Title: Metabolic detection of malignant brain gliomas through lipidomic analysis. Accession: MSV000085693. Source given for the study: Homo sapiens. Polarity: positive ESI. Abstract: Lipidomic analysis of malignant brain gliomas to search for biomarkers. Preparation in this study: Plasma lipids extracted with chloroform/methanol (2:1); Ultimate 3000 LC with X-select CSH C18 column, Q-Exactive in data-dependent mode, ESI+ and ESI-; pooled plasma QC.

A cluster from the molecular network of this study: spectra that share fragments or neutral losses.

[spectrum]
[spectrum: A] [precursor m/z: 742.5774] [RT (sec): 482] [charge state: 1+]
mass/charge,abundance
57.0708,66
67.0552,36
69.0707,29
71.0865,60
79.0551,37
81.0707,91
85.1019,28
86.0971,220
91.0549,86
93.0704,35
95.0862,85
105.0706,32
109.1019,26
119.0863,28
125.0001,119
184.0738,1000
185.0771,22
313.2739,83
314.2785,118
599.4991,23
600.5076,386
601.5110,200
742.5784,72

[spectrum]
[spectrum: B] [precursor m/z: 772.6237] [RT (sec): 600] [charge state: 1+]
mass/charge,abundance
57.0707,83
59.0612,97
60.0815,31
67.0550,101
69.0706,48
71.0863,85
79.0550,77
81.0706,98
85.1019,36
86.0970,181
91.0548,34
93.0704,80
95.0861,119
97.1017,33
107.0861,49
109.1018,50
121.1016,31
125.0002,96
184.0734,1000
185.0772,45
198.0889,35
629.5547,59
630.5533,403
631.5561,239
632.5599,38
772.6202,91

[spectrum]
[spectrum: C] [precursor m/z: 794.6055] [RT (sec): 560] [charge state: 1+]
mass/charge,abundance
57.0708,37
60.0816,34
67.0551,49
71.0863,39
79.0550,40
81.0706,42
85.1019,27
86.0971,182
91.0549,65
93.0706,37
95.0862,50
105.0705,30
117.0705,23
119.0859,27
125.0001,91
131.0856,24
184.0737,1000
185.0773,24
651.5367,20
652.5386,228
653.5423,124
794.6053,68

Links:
A to C: +52.0281, +C4H4
A to B: +30.0463, +C2H6

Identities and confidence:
A: Lipid: PC O-34:3 (C42H80NO7P, [M+H]+).
C: Lipid: PC O-38:5 (C46H84NO7P, [M+H]+). Sum composition; the individual chains are not resolved.
B: [M+H]+ of PC O-36:2, C44H86NO7P (rule-based lipid annotation).
